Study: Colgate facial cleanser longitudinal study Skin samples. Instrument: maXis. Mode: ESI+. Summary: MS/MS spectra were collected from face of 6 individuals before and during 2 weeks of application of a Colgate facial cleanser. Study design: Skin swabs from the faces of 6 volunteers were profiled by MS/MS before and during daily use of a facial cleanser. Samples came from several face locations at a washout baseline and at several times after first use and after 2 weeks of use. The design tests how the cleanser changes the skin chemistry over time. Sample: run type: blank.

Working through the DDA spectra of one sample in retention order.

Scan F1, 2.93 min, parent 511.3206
mass_to_charge:181.0490; h:19; annotation:C9H9O4+
mass_to_charge:267.1560; h:100; annotation:C13H24NaO4+
mass_to_charge:268.1600; h:13
mass_to_charge:343.1021; h:6
-> Composition C26H48NaO8+; not identified further.

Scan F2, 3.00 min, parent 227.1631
mass_to_charge:85.1020; h:3; annotation:C6H13+
mass_to_charge:99.0434; h:7; annotation:C5H7O2+
mass_to_charge:100.0496; h:3
mass_to_charge:109.1011; h:18; annotation:C8H13+
mass_to_charge:123.0831; h:4
mass_to_charge:125.0960; h:6; annotation:C8H13O+
mass_to_charge:127.1109; h:40; annotation:C8H15O+
mass_to_charge:128.1176; h:7
mass_to_charge:130.0954; h:4
mass_to_charge:137.0951; h:3; annotation:C9H13O+
mass_to_charge:139.1112; h:8; annotation:C9H15O+
mass_to_charge:149.0574; h:4
mass_to_charge:151.1125; h:15; annotation:C10H15O+
mass_to_charge:167.1399; h:9
mass_to_charge:169.1257; h:8
mass_to_charge:173.1337; h:9
mass_to_charge:174.1294; h:3
mass_to_charge:191.1414; h:15; annotation:C13H19O+
mass_to_charge:192.1568; h:4
mass_to_charge:209.1525; h:72; annotation:C13H21O2+
mass_to_charge:210.1562; h:5
mass_to_charge:227.1635; h:100; annotation:C13H23O3+ (precursor)
-> Composition C13H23O3+; not identified further.

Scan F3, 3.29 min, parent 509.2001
mass_to_charge:171.0646; h:5; annotation:C8H11O4+
mass_to_charge:181.0477; h:100; annotation:C9H9O4+
mass_to_charge:182.0531; h:14
mass_to_charge:193.1179; h:4
mass_to_charge:199.0576; h:14
mass_to_charge:226.0161; h:5
mass_to_charge:233.0766; h:9
mass_to_charge:235.0904; h:4
mass_to_charge:297.1253; h:6; annotation:C22H17O+
mass_to_charge:325.0889; h:10; annotation:C15H17O8+
mass_to_charge:326.0918; h:5
mass_to_charge:343.0991; h:22; annotation:C15H19O9+
mass_to_charge:344.1066; h:8
mass_to_charge:493.2750; h:5
-> Likely formula C25H32O11 ([M+H]+, ion C25H33O11+). Likely class: Tannins.

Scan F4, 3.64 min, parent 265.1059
mass_to_charge:85.0658; h:7; annotation:C5H9O+
mass_to_charge:99.0408; h:5
mass_to_charge:121.0140; h:6; annotation:C3H5O5+
mass_to_charge:131.0844; h:5; annotation:C10H11+
mass_to_charge:147.0789; h:4; annotation:C10H11O+
mass_to_charge:173.0604; h:40; annotation:C11H9O2+
mass_to_charge:174.0652; h:5
mass_to_charge:190.0625; h:47
mass_to_charge:205.0848; h:100; annotation:C12H13O3+
mass_to_charge:206.0897; h:19
mass_to_charge:216.1630; h:6
mass_to_charge:217.0891; h:17
mass_to_charge:223.0954; h:14; annotation:C12H15O4+
mass_to_charge:225.1832; h:5
mass_to_charge:231.1726; h:6
mass_to_charge:235.0953; h:23; annotation:C13H15O4+
mass_to_charge:236.0925; h:7
mass_to_charge:241.1184; h:4
mass_to_charge:265.1047; h:8; annotation:C14H17O5+ (precursor)
-> Composition C14H17O5+; not identified further.

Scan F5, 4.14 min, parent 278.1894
mass_to_charge:91.0514; h:2
mass_to_charge:105.0688; h:5; annotation:C8H9+
mass_to_charge:117.0695; h:3; annotation:C9H9+
mass_to_charge:155.0842; h:2; annotation:C12H11+
mass_to_charge:178.0773; h:4
mass_to_charge:179.0838; h:1; annotation:C14H11+
mass_to_charge:183.0955; h:1
mass_to_charge:191.0852; h:8; annotation:C15H11+
mass_to_charge:192.0924; h:2
mass_to_charge:204.0908; h:1
mass_to_charge:205.1014; h:4; annotation:C16H13+
mass_to_charge:206.1006; h:1
mass_to_charge:218.1084; h:4
mass_to_charge:233.1328; h:23; annotation:C18H17+
mass_to_charge:234.1363; h:5
mass_to_charge:259.2007; h:1
mass_to_charge:278.1896; h:100; annotation:C20H24N+ (precursor)
-> Composition C20H24N+; not identified further. Likely class: Dibenzocycloheptenes.

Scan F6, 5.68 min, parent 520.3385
mass_to_charge:104.1062; h:24; annotation:C5H14NO+
mass_to_charge:184.0723; h:54; annotation:C5H15NO4P+
mass_to_charge:502.3266; h:4; annotation:C26H49NO6P+
mass_to_charge:518.3176; h:3
mass_to_charge:520.3368; h:100; annotation:C26H51NO7P+ (precursor)
-> LPC 18:2, C26H50NO7P, [M+H]+; lysophosphatidylcholine by its class-specific fragments.

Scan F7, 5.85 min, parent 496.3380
mass_to_charge:104.1056; h:28; annotation:C5H14NO+
mass_to_charge:149.0978; h:4
mass_to_charge:169.0532; h:3
mass_to_charge:184.0717; h:80; annotation:C5H15NO4P+
mass_to_charge:185.0759; h:12
mass_to_charge:313.2667; h:3
mass_to_charge:337.0945; h:4
mass_to_charge:441.6636; h:4
mass_to_charge:444.3505; h:3
mass_to_charge:478.3375; h:5
mass_to_charge:496.3383; h:100; annotation:C24H51NO7P+ (precursor)
-> Level 3: LPC 16:0 | C24H50NO7P | [M+H]+.

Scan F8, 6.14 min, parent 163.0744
mass_to_charge:105.0327; h:28; annotation:C7H5O+
mass_to_charge:106.0361; h:3
mass_to_charge:163.0745; h:100; annotation:C10H11O2+ (precursor)
-> Composition C10H11O2+; not identified further. Possibly formed in the source.

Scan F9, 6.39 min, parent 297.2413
mass_to_charge:95.0852; h:9; annotation:C7H11+
mass_to_charge:107.0885; h:6
mass_to_charge:109.1006; h:7; annotation:C8H13+
mass_to_charge:121.1003; h:6; annotation:C9H13+
mass_to_charge:135.1210; h:17
mass_to_charge:155.1399; h:9
mass_to_charge:157.0930; h:7
mass_to_charge:169.1201; h:39
mass_to_charge:181.1588; h:10; annotation:C12H21O+
mass_to_charge:183.1342; h:22
mass_to_charge:184.1438; h:6
mass_to_charge:190.1207; h:6
mass_to_charge:195.1384; h:5; annotation:C12H19O2+
mass_to_charge:251.2316; h:8
mass_to_charge:252.2344; h:5
mass_to_charge:257.2442; h:14
mass_to_charge:260.2184; h:6
mass_to_charge:277.2113; h:20
mass_to_charge:278.2177; h:6
mass_to_charge:279.2308; h:100; annotation:C18H31O2+
mass_to_charge:280.2391; h:23
mass_to_charge:297.2398; h:36; annotation:C18H33O3+ (precursor)
-> Composition C18H33O3+; not identified further. Likely class: Fatty Acyls.

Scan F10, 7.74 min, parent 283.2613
mass_to_charge:83.0857; h:8; annotation:C6H11+
mass_to_charge:97.0987; h:24
mass_to_charge:109.1008; h:10; annotation:C8H13+
mass_to_charge:111.1145; h:11
mass_to_charge:113.1314; h:7; annotation:C8H17+
mass_to_charge:115.0734; h:17
mass_to_charge:135.1151; h:21
mass_to_charge:149.1332; h:8; annotation:C11H17+
mass_to_charge:155.1806; h:10
mass_to_charge:157.1250; h:8
mass_to_charge:167.1438; h:15; annotation:C11H19O+
mass_to_charge:171.1353; h:11
mass_to_charge:177.1665; h:8
mass_to_charge:181.1613; h:14
mass_to_charge:195.1694; h:18
mass_to_charge:199.1682; h:13; annotation:C12H23O2+
mass_to_charge:247.1966; h:7
mass_to_charge:247.2431; h:24; annotation:C18H31+
mass_to_charge:248.2461; h:8
mass_to_charge:265.2502; h:100; annotation:C18H33O+
mass_to_charge:266.2480; h:19
mass_to_charge:283.2639; h:28; annotation:C18H35O2+ (precursor)
-> Composition C18H35O2+; not identified further.
